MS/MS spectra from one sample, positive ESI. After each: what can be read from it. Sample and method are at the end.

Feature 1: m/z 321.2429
m/z 69.0707; 40 (C5H9+) / 81.0707; 89 (C6H9+) / 93.0706; 25 (C7H9+) / 95.0499; 28 (C6H7O+) / 95.0862; 100 (C7H11+) / 107.0861; 49 (C8H11+) / 109.0651; 29 (C7H9O+) / 109.1017; 88 (C8H13+) / 119.0860; 35 (C9H11+) / 121.0652; 28 (C8H9O+) / 121.1016; 57 (C9H13+) / 123.0810; 30 (C8H11O+ (C12H22O2 lost)) / 123.1172; 60 (C9H15+ (C11H18O3 lost)) / 125.0601; 43 (C7H9O2+ (C13H24O lost)) / 133.1016; 31 (C10H13+ (C10H20O3 lost)) / 135.1173; 62 (C10H15+ (C10H18O3 lost)) / 137.0967; 28 (C9H13O+ (C11H20O2 lost)) / 137.1330; 45 (C10H17+ (C10H16O3 lost)) / 145.1019; 24 (C11H13+ (C9H20O3 lost)) / 147.1173; 22 (C11H15+ (C9H18O3 lost)) / 151.1125; 24 (C10H15O+ (C10H18O2 lost)) / 159.1173; 25 (C12H15+ (C8H18O3 lost)) / 165.0913; 23 (C10H13O2+ (C10H20O lost)) / 171.1383; 43 (C10H19O2+ (C10H14O lost)) / 175.1485; 26 (C13H19+ (C7H14O3 lost)) / 191.1799; 25 (C14H23+ (C6H10O3 lost)) / 303.2333; 46 (C20H31O2+ (H2O lost)) / 321.2436; 28 (C20H33O3+ precursor).
ID: The ion is C20H33O3+. Likely class: Prenol lipids. RT = 14.7 min

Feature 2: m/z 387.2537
m/z 69.0343; 5 (C4H5O+) / 79.0549; 1 / 83.0499; 2 / 85.0292; 1 / 93.0705; 3 / 97.0655; 1 / 105.0424; 1 / 105.0704; 100 (C8H9+) / 106.0736; 2 / 111.0445; 2 / 119.0495; 2 / 121.0652; 17 (C8H9O+) / 129.0550; 2 / 147.0654; 2 / 155.0858; 2 / 173.0965; 2 / 293.1903; 1 / 311.2012; 7 (C21H27O2+ (C3H8O2 lost)) / 323.2377; 2 / 333.2213; 2 / 351.2325; 3 / 369.2430; 19 (C24H33O3+ (H2O lost)) / 387.2539; 2 (C24H35O4+ precursor).
ID: The ion is C24H35O4+. RT = 14.7 min

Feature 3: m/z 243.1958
m/z 55.0552; 20 (C4H7+ (C10H20O3 lost)) / 67.0552; 31 (C5H7+ (C9H20O3 lost)) / 69.0708; 43 (C5H9+ (C9H18O3 lost)) / 71.0500; 16 (C4H7O+ (C10H20O2 lost)) / 81.0707; 56 (C6H9+ (C8H18O3 lost)) / 83.0863; 46 (C6H11+ (C8H16O3 lost)) / 85.0655; 19 (C5H9O+ (C9H18O2 lost)) / 91.0550; 14 (C7H7+ (C7H20O3 lost)) / 93.0706; 28 (C7H9+ (C7H18O3 lost)) / 95.0863; 68 (C7H11+ (C7H16O3 lost)) / 97.0655; 20 (C6H9O+ (C8H18O2 lost)) / 97.1019; 56 (C7H13+ (C7H14O3 lost)) / 107.0862; 50 (C8H11+ (C6H16O3 lost)) / 109.1018; 63 (C8H13+ (C6H14O3 lost)) / 111.0811; 17 (C7H11O+ (C7H16O2 lost)) / 111.1175; 17 (C8H15+ (C6H12O3 lost)) / 119.0860; 40 (C9H11+ (C5H16O3 lost)) / 121.1017; 43 (C9H13+ (C5H14O3 lost)) / 123.1173; 51 (C9H15+ (C5H12O3 lost)) / 125.0965; 15 (C8H13O+ (C6H14O2 lost)) / 127.1122; 15 (C8H15O+ (C6H12O2 lost)) / 133.1017; 55 (C10H13+ (C4H14O3 lost)) / 137.0966; 19 / 147.1173; 34 (C11H15+ (C3H12O3 lost)) / 161.1329; 15 (C12H17+ (C2H10O3 lost)) / 179.1073; 21 / 189.1644; 100 (C14H21+ (3 H2O lost)) / 207.1751; 28 (C14H23O+ (2 H2O lost)).
ID: The ion is C14H27O3+. RT = 14.7 min

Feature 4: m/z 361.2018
m/z 95.0499; 21 (C6H7O+) / 95.0863; 19 (C7H11+) / 119.0861; 11 (C9H11+) / 121.1017; 14 (C9H13+) / 123.0446; 100 (C7H7O2+) / 133.1017; 9 (C10H13+) / 141.0550; 20 (C7H9O3+) / 145.1016; 19 (C11H13+) / 147.1173; 22 (C11H15+) / 159.1172; 9 (C12H15+) / 173.1331; 9 (C13H17+ (C8H12O5 lost)) / 175.1125; 12 (C12H15O+ (C9H14O4 lost)) / 175.1487; 15 (C13H19+ (C8H10O5 lost)) / 201.0917; 16 (C13H13O2+ (C8H16O3 lost)) / 201.1280; 15 (C14H17O+ (C7H12O4 lost)) / 203.1073; 9 (C13H15O2+ (C8H14O3 lost)) / 203.1438; 36 (C14H19O+ (C7H10O4 lost)) / 215.1437; 15 (C15H19O+ (C6H10O4 lost)) / 221.1179; 10 (C13H17O3+ (C8H12O2 lost)) / 221.1538; 14 (C14H21O2+ (C7H8O3 lost)) / 269.1544; 10 (C18H21O2+ (C3H8O3 lost)) / 279.1750; 22 (C20H23O+ (CH6O4 lost)) / 287.1648; 9 (C18H23O3+ (C3H6O2 lost)) / 297.1855; 34 (C20H25O2+ (CH2O2 + H2O lost)) / 307.1702; 20 (C21H23O2+ (3 H2O lost)) / 315.1957; 12 (C20H27O3+ (CH2O2 lost)) / 325.1809; 31 (C21H25O3+ (2 H2O lost)) / 343.1914; 35 (C21H27O4+ (H2O lost)).
ID: The ion is C21H29O5+. RT = 14.7 min

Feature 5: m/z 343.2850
m/z 67.0551; 17 (C5H7+) / 69.0707; 35 (C5H9+) / 81.0707; 60 (C6H9+) / 83.0863; 35 (C6H11+) / 95.0862; 100 (C7H11+) / 97.1018; 28 (C7H13+) / 99.0810; 14 (C6H11O+) / 107.0862; 18 (C8H11+) / 109.1018; 85 (C8H13+) / 111.1174; 23 (C8H15+) / 119.0860; 14 (C9H11+) / 121.1017; 25 (C9H13+) / 123.0447; 19 (C7H7O2+) / 123.0810; 17 (C8H11O+) / 123.1173; 64 (C9H15+) / 135.1174; 23 (C10H15+) / 137.1329; 55 (C10H17+) / 147.1172; 18 (C11H15+ (C9H24O4 lost)) / 149.1331; 12 (C11H17+ (C9H22O4 lost)) / 151.1483; 19 (C11H19+ (C9H20O4 lost)) / 161.1327; 17 (C12H17+ (C8H22O4 lost)) / 165.1641; 21 (C12H21+ (C8H18O4 lost)) / 175.1487; 14 (C13H19+ (C7H20O4 lost)) / 189.1638; 15 / 207.1754; 17 / 247.2428; 12 (C18H31+ (C2H8O4 lost)) / 271.2426; 15 (C20H31+ (H8O4 lost)) / 307.2654; 24 (C20H35O2+ (2 H2O lost)).
ID: Ion C20H39O4+, likely [M+H]+ of C20H38O4; structure open. RT = 14.7 min

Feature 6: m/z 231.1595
m/z 55.0552; 15 (C4H7+ (C8H16O4 lost)) / 57.0345; 10 (C3H5O+ (C9H18O3 lost)) / 57.0708; 9 (C4H9+ (C8H14O4 lost)) / 67.0552; 9 (C5H7+ (C7H16O4 lost)) / 69.0708; 20 (C5H9+ (C7H14O4 lost)) / 71.0500; 100 (C4H7O+ (C8H16O3 lost)) / 72.0816; 7 / 79.0549; 14 (C6H7+ (C6H16O4 lost)) / 81.0707; 19 (C6H9+ (C6H14O4 lost)) / 83.0862; 20 (C6H11+ (C6H12O4 lost)) / 89.0604; 13 (C4H9O2+ (C8H14O2 lost)) / 93.0707; 11 (C7H9+ (C5H14O4 lost)) / 95.0861; 13 (C7H11+ (C5H12O4 lost)) / 97.0655; 10 (C6H9O+ (C6H14O3 lost)) / 97.1018; 54 (C7H13+ (C5H10O4 lost)) / 105.0705; 10 (C8H9+ (C4H14O4 lost)) / 107.0860; 19 (C8H11+ (C4H12O4 lost)) / 109.1017; 10 (C8H13+ (C4H10O4 lost)) / 121.1016; 23 (C9H13+ (C3H10O4 lost)) / 125.0966; 61 (C8H13O+ (C4H10O3 lost)) / 135.1173; 36 (C10H15+ (C2H8O4 lost)) / 139.1121; 29 (C9H15O+ (C3H8O3 lost)) / 143.1071; 35 (C8H15O2+ (C4H8O2 lost)) / 145.1014; 7 (C11H13+ (CH10O4 lost)) / 153.1277; 18 (C10H17O+ (C2H6O3 lost)) / 157.1227; 17 (C9H17O2+ (C3H6O2 lost)) / 185.1333; 11 / 203.1437; 36.
ID: Ion C12H23O4+, likely [M+H]+ of C12H22O4; structure open. RT = 14.7 min

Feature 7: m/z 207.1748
m/z 67.0550; 14 (C5H7+ (C9H16O lost)) / 69.0709; 9 (C5H9+ (C9H14O lost)) / 81.0708; 25 (C6H9+ (C8H14O lost)) / 85.0655; 9 (C5H9O+ (C9H14 lost)) / 91.0549; 12 (C7H7+ (C7H16O lost)) / 93.0706; 12 (C7H9+ (C7H14O lost)) / 95.0861; 35 (C7H11+ (C7H12O lost)) / 105.0705; 17 (C8H9+ (C6H14O lost)) / 107.0861; 23 (C8H11+ (C6H12O lost)) / 109.1017; 31 (C8H13+ (C6H10O lost)) / 119.0860; 25 (C9H11+ (C5H12O lost)) / 121.1017; 19 (C9H13+ (C5H10O lost)) / 123.0808; 11 (C8H11O+ (C6H12 lost)) / 123.1173; 20 (C9H15+ (C5H8O lost)) / 125.0963; 10 (C8H13O+ (C6H10 lost)) / 133.1017; 30 (C10H13+ (C4H10O lost)) / 147.0809; 9 / 147.1171; 24 (C11H15+ (C3H8O lost)) / 149.0966; 11 (C10H13O+ (C4H10 lost)) / 149.1330; 18 (C11H17+ (C3H6O lost)) / 161.0968; 25 / 161.1328; 18 (C12H17+ (C2H6O lost)) / 162.0550; 13 / 163.1483; 10 (C12H19+ (C2H4O lost)) / 189.0919; 12 / 189.1280; 9 / 189.1643; 78 (C14H21+ (H2O lost)) / 207.1749; 100 (C14H23O+ precursor).
ID: The ion is C14H23O+. RT = 14.7 min

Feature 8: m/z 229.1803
m/z 57.0345; 14 (C3H5O+ (C10H20O2 lost)) / 57.0709; 6 (C4H9+ (C9H16O3 lost)) / 67.0551; 6 (C5H7+ (C8H18O3 lost)) / 69.0708; 16 (C5H9+ (C8H16O3 lost)) / 81.0707; 18 (C6H9+ (C7H16O3 lost)) / 83.0863; 12 (C6H11+ (C7H14O3 lost)) / 85.0656; 13 (C5H9O+ (C8H16O2 lost)) / 87.0810; 6 (C5H11O+ (C8H14O2 lost)) / 95.0862; 53 (C7H11+ (C6H14O3 lost)) / 97.1020; 5 (C7H13+ (C6H12O3 lost)) / 99.0812; 11 (C6H11O+ (C7H14O2 lost)) / 107.0864; 4 (C8H11+ (C5H14O3 lost)) / 109.0652; 4 (C7H9O+ (C6H16O2 lost)) / 109.1017; 69 (C8H13+ (C5H12O3 lost)) / 111.1173; 8 (C8H15+ (C5H10O3 lost)) / 113.0600; 4 (C6H9O2+ (C7H16O lost)) / 113.0964; 5 (C7H13O+ (C6H12O2 lost)) / 119.0861; 6 (C9H11+ (C4H14O3 lost)) / 121.1015; 5 (C9H13+ (C4H12O3 lost)) / 123.1173; 24 (C9H15+ (C4H10O3 lost)) / 133.1015; 9 (C10H13+ (C3H12O3 lost)) / 147.1175; 9 (C11H15+ (C2H10O3 lost)) / 151.1124; 7 (C10H15O+ (C3H10O2 lost)) / 165.1279; 4 (C11H17O+ (C2H8O2 lost)) / 165.1642; 81 (C12H21+ (CH2O2 + H2O lost)) / 175.1484; 6 (C13H19+ (3 H2O lost)) / 183.1749; 100 (C12H23O+ (CH2O2 lost)) / 193.1231; 6.
ID: Ion C13H25O3+, likely [M+H]+ of C13H24O3; structure open. RT = 14.8 min.
Ranked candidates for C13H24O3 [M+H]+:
12-keto tridecanoic acid, CC(=O)CCCCCCCCCCC(=O)O: 0.15
none of these: 0.85

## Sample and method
Organism or sample type: Mus musculus
Instrument: Q-Exactive
Study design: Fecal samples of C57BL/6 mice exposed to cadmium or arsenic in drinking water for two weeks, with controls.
Sample: strain: C57BL/6; material: feces; method: nanoLC Q-Exactive positive DDA; time: 2 weeks exposure; medium: drinking water
Dataset: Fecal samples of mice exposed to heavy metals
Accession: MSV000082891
